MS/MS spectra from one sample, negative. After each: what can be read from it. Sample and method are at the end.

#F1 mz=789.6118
vs (>70%): 715.576 [C40H80N2O6P-]
s (30-70%): 253.217 [C16H29O2-]
m (10-30%): 168.043 [C4H11NO4P-],255.233 [C16H31O2-],716.580
w (<10%): 78.959,227.202,281.249 [C18H33O2-],283.263,327.233,480.309,716.523 [C39H75NO8P-]
-> C43H86N2O8P-; most likely C41H83N2O6P as [M+CH3COO]-. No structure assigned.

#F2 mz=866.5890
vs (>70%): 329.248 [C22H33O2-]
s (30-70%): 255.233 [C16H31O2-]
m (10-30%): 303.233 [C20H31O2-],480.309 [C23H47NO7P-],792.555 [C45H79NO8P-]
w (<10%): 168.043 [C4H11NO4P-],224.069,259.243,279.232,281.248 [C18H33O2-],285.259 [C21H33-],304.236,330.252,462.297,506.325
-> [M+CH3COO]- of PC 16:0_22:5, C46H82NO8P (rule-based lipid annotation). Chain lengths come from the fragments; sn-positions and double-bond positions are open.

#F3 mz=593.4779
vs (>70%): 593.478 [C36H65O6- (precursor)]
w (<10%): 277.217 [C18H29O2-],295.227 [C18H31O3-],297.243 [C18H33O3-],311.223 [C18H31O4-],313.238 [C18H33O4-],315.254 [C18H35O4-],557.456 [C36H61O4-],575.467 [C36H63O5-]
-> C36H65O6-; most likely C36H66O6 as [M-H]-. No structure assigned.

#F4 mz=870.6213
vs (>70%): 305.248 [C20H33O2-]
s (30-70%): 283.264 [C18H35O2-]
m (10-30%): 796.585 [C45H83NO8P-]
w (<10%): 168.043,284.267,304.236,306.252,508.340 [C25H51NO7P-],796.648,797.588,797.653
-> Level 3: PC 18:0_20:3 | C46H86NO8P | [M+CH3COO]-.

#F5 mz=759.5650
vs (>70%): 685.529 [C38H74N2O6P-]
m (10-30%): 168.043 [C4H11NO4P-]
w (<10%): 78.959,686.532
-> C41H80N2O8P-; most likely C39H77N2O6P as [M+CH3COO]-. No structure assigned. Class: Sphingolipids.

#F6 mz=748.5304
vs (>70%): 303.234 [C20H31O2-]
m (10-30%): 462.300 [C23H45NO6P-]
w (<10%): 140.012,196.039,259.244 [C19H31-],304.236,444.289 [C23H43NO5P-],748.531 [C43H75NO7P- (precursor)]
-> C43H75NO7P-; most likely C43H76NO7P as [M-H]-. No structure assigned.

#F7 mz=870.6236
vs (>70%): 305.249 [C20H33O2-]
s (30-70%): 283.265 [C18H35O2-]
m (10-30%): 796.581,796.654
w (<10%): 77.021,78.960,141.017,168.043,184.927,211.951,303.233,306.253,310.076,363.696,409.928,454.363,469.982,508.342 [C25H51NO7P-],618.355,718.719,795.642,797.656,814.884
-> Head-group and chain ions give phosphatidylcholine: PC 18:0_20:3, C46H86NO8P, [M+CH3COO]-. Chain lengths come from the fragments; sn-positions and double-bond positions are open.

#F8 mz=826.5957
vs (>70%): 303.233 [C20H31O2-]
m (10-30%): 279.233 [C18H31O2-],466.330 [C23H49NO6P-],752.562 [C43H79NO7P-]
w (<10%): 257.214,259.243 [C19H31-],304.237,448.320,490.332,753.565,792.307
-> C46H85NO9P-; most likely C44H82NO7P as [M+CH3COO]-. No structure assigned.

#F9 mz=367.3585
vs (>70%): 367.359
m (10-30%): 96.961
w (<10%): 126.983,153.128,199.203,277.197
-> Unassigned.

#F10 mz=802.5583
vs (>70%): 279.233 [C18H31O2-]
m (10-30%): 241.217 [C15H29O2-],728.523 [C40H75NO8P-]
w (<10%): 89.876,118.975,127.170,203.868,306.261,353.352,442.983,460.975,474.818,644.789,645.442
-> Lipid: PC 15:0_18:2 (C41H78NO8P, [M+CH3COO]-). Chain lengths come from the fragments; sn-positions and double-bond positions are open.

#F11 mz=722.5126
vs (>70%): 303.233 [C20H31O2-]
m (10-30%): 436.283 [C21H43NO6P-]
w (<10%): 259.243 [C19H31-],304.236,418.272,722.513 [C41H73NO7P- (precursor)]
-> C41H73NO7P-; most likely C41H74NO7P as [M-H]-. No structure assigned.

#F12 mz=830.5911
vs (>70%): 279.233 [C18H31O2-]
m (10-30%): 269.249 [C17H33O2-],756.554 [C42H79NO8P-]
w (<10%): 95.945,258.219,280.237,303.233,372.968,388.131,430.842,468.846,494.326 [C24H49NO7P-],518.008,616.838,625.613,692.753,697.235,751.862,767.409
-> Fragments are those of a phosphatidylcholine. Mass fits PC 17:0_18:2, C43H82NO8P, as [M+CH3COO]-. Chain lengths come from the fragments; sn-positions and double-bond positions are open.

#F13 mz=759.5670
vs (>70%): 685.531 [C38H74N2O6P-]
m (10-30%): 168.043 [C4H11NO4P-]
w (<10%): 78.960,122.986,686.534
-> C41H80N2O8P-; most likely C39H77N2O6P as [M+CH3COO]-. No structure assigned.

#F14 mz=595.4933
vs (>70%): 595.493 [C36H67O6- (precursor)]
w (<10%): 279.233 [C18H31O2-],313.239 [C18H33O4-],315.254 [C18H35O4-],535.520,577.483 [C36H65O5-],578.487
-> C36H67O6-; most likely C36H68O6 as [M-H]-. No structure assigned. Class: Fatty Acyls.

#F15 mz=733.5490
vs (>70%): 659.513 [C36H72N2O6P-]
m (10-30%): 660.516
w (<10%): 78.959,122.985,168.043 [C4H11NO4P-]
-> Lipid SM 32:1;O2 (C37H75N2O6P, [M+CH3COO]-); chains and positions are not fixed.

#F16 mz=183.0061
vs (>70%): 122.985 [C2H4O4P-]
s (30-70%): 164.996 [C4H6O5P-],183.006 [C4H8O6P- (precursor)]
m (10-30%): 139.000
w (<10%): 123.985,138.059,165.995,174.069
-> Tentative composition C4H8O6P-.

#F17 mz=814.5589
vs (>70%): 277.217 [C18H29O2-]
s (30-70%): 255.233 [C16H31O2-],279.233 [C18H31O2-]
m (10-30%): 278.221,740.525 [C41H75NO8P-]
w (<10%): 78.989,84.921,86.092,108.873,158.836,168.043,211.863,216.273,218.188,224.069,233.986,253.217,256.236,264.811,318.344,333.180,480.309 [C23H47NO7P-],535.936,600.941,639.660,720.936,741.527
-> Fragments are those of a phosphatidylcholine. Mass fits PC 16:0_18:3, C42H78NO8P, as [M+CH3COO]-.

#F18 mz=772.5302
vs (>70%): 327.234 [C22H31O2-]
s (30-70%): 283.243 [C21H31-],462.302 [C30H40NO3-]
m (10-30%): 444.289 [C23H43NO5P-]
w (<10%): 80.060,83.099,85.962,94.952,106.916,142.995,154.151,175.978,191.144 [C13H19O-],194.814,229.196 [C17H25-],279.028,281.249 [C18H33O2-],435.127,645.078,772.532 [C45H75NO7P- (precursor)]
-> The ion is C45H75NO7P-.

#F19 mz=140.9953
vs (>70%): 140.995 [C2H6O5P- (precursor)]
s (30-70%): 97.006 [CH6O3P-]
m (10-30%): 98.986 [H4O4P-],122.985 [C2H4O4P-]
w (<10%): 78.960 [O3P-],79.936,97.990,110.026,123.984,128.124
-> The ion is C2H6O5P-.
Possible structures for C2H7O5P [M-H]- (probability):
- 13% 2,2-dihydroxyethylphosphonic acid, O=P(O)(O)CC(O)O
- 87% not listed
